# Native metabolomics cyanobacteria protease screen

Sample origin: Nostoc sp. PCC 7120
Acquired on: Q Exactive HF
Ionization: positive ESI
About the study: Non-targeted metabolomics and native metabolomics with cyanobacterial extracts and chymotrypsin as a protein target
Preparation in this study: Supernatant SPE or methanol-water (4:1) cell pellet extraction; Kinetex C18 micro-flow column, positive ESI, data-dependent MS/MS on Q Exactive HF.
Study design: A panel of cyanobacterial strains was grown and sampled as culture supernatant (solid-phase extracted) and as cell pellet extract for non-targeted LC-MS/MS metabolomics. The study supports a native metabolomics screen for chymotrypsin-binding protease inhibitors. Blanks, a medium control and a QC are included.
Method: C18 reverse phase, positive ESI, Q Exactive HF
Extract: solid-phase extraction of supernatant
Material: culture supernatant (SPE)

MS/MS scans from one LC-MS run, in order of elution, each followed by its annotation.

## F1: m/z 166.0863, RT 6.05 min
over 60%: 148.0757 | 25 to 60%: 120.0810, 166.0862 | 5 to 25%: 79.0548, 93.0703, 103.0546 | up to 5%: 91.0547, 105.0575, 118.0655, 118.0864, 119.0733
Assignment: Likely formula C9H11NO2 ([M+H]+, ion C9H12NO2+).

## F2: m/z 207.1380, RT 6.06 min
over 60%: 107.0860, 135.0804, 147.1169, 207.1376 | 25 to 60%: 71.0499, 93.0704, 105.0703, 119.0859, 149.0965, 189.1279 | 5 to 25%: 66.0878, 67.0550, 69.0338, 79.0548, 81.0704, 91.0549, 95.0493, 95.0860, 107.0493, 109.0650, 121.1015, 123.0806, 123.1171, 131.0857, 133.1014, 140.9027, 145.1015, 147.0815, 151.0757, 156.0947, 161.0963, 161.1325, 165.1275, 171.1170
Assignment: Composition C13H19O2+; not identified further.

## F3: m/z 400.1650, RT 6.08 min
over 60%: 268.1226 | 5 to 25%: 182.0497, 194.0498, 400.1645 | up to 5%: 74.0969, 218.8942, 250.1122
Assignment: Likely formula C16H25N5O5S ([M+H]+, ion C16H26N5O5S+).
Chance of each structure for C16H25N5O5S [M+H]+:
- CSc1nc(NCCC(C)CO)c2ncn(C3OC(CO)C(O)C3O)c2n1, p=0.46
- something else, p=0.54

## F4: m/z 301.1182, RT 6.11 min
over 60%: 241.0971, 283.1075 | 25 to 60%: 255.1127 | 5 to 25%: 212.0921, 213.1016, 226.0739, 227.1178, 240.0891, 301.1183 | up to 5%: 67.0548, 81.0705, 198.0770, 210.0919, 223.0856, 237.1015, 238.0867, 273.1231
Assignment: Composition C16H17N2O4+; not identified further.

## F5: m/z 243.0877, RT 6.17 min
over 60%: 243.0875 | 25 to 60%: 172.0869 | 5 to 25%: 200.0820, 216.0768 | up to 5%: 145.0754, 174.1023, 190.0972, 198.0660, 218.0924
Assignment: Putatively lumichrome (C12H10N4O2, [M+H]+): Cc1cc2nc3nc(O)nc(O)c3nc2cc1C

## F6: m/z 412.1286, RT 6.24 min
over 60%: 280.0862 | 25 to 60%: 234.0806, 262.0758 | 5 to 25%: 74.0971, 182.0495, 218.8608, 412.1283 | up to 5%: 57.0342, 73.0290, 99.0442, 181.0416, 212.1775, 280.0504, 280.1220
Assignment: Likely formula C16H21N5O6S ([M+H]+, ion C16H22N5O6S+).
Chance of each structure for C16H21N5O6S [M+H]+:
- CSc1nc(NCC=C(C)C(=O)O)c2ncn(C3OC(CO)C(O)C3O)c2n1 (in silico), p=0.15
- something else, p=0.85

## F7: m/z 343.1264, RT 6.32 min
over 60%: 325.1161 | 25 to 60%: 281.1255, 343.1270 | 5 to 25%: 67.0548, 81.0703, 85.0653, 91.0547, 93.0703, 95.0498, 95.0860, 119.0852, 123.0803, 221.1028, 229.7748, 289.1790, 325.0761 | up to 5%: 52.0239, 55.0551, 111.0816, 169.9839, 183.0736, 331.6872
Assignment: Composition C16H20N2NaO5+; not identified further. This ion alone may not settle the call.

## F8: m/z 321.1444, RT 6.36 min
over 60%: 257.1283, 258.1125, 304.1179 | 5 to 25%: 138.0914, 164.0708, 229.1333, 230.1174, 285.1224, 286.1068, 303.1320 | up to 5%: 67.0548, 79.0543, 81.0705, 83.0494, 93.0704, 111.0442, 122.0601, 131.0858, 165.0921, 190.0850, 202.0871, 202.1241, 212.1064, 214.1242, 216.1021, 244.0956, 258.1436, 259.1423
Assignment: Composition C16H21N2O5+; not identified further.

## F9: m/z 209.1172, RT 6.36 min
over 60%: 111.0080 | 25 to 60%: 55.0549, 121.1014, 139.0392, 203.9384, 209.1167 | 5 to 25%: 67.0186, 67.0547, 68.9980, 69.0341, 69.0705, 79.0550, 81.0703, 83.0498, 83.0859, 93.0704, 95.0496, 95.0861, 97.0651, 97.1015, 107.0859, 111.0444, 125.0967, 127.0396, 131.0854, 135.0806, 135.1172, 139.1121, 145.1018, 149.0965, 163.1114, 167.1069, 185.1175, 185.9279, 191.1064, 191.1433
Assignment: Composition C12H17O3+; not identified further.

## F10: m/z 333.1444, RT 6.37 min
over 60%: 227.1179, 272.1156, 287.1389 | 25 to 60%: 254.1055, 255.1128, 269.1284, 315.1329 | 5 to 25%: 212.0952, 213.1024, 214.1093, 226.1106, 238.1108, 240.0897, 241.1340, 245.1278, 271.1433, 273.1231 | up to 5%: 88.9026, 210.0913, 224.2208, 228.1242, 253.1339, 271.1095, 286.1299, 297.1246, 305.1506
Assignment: Likely formula C17H20N2O5 ([M+H]+, ion C17H21N2O5+).

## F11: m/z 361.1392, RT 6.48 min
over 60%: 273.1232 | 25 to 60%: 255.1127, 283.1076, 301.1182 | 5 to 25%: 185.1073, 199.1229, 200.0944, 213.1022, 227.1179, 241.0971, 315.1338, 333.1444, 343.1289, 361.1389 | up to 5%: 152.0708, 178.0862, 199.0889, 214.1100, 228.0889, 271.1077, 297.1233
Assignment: Likely formula C18H20N2O6 ([M+H]+, ion C18H21N2O6+).
Chance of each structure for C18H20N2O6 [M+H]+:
- CC1=C(CCC(=O)O)C(=Cc2[nH]c(C=O)c(C)c2CCC(=O)O)NC1=O (in silico), p=0.09
- Cc1c(-c2[nH]c(C=O)c(CCC(=O)O)c2C)[nH]c(C=O)c1CCC(=O)O (in silico), p=0.03
- Cc1c(C=O)[nH]c(-c2[nH]c(C=O)c(C)c2CCC(=O)O)c1CCC(=O)O (in silico), p=0.03
- something else, p=0.85

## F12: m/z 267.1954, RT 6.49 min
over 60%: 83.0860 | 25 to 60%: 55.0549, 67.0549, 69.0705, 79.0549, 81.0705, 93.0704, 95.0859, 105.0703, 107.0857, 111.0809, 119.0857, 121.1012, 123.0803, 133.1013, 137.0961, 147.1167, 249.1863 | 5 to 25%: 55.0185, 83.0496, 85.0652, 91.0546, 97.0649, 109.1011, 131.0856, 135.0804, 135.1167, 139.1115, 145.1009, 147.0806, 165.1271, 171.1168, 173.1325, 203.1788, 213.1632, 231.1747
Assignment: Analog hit: FA 18:2;O3 | [M+H-2H2O]+ | delta -26.0157 | -C2H2. Ion formula C16H27O3+. The scaffold is a hypothesis.

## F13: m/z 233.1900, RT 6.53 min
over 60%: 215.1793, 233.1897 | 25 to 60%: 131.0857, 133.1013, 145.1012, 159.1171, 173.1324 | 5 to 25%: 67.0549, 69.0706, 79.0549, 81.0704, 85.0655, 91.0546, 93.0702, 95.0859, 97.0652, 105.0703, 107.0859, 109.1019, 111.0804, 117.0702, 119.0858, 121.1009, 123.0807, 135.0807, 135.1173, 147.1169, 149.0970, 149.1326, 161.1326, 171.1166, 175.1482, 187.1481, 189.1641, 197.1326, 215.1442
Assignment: Composition C16H25O+; not identified further.

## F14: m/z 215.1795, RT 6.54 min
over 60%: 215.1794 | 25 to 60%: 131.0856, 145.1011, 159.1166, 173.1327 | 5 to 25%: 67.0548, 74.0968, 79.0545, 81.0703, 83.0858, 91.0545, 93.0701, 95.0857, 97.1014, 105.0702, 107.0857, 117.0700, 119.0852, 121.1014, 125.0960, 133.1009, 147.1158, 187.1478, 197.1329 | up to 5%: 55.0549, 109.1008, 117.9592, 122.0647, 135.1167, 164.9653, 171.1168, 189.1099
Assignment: Composition C16H23+; not identified further.

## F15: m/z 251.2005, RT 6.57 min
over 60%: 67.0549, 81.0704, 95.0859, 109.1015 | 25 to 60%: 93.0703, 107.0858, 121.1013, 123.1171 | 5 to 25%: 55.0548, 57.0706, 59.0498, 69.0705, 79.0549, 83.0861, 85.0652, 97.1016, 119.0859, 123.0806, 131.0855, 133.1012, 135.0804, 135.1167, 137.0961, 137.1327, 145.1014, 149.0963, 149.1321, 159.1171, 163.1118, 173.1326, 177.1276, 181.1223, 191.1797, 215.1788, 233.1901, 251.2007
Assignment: Composition C16H27O2+; not identified further. Likely class: Fatty Acyls.

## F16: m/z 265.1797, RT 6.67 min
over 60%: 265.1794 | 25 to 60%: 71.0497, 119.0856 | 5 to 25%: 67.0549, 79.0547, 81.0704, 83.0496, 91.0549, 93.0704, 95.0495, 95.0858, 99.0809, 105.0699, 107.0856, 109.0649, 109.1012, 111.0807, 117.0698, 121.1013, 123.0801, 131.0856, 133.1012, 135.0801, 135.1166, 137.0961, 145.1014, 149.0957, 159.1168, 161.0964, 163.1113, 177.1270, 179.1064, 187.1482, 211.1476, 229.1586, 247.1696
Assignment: Composition C16H25O3+; not identified further.

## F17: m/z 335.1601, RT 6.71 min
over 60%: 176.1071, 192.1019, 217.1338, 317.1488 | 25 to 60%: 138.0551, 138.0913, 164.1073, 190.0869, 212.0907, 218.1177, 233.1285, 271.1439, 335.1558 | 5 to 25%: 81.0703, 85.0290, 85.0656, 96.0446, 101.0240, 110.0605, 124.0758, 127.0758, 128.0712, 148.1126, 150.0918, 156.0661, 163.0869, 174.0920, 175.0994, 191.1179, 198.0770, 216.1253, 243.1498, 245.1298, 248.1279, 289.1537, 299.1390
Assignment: Composition C17H23N2O5+; not identified further.

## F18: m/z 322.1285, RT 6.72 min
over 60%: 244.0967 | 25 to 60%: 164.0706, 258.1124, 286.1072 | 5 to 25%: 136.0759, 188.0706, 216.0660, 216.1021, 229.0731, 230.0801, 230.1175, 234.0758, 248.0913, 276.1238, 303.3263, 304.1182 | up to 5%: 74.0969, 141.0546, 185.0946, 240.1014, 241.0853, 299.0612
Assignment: Likely formula C16H19NO6 ([M+H]+, ion C16H20NO6+).
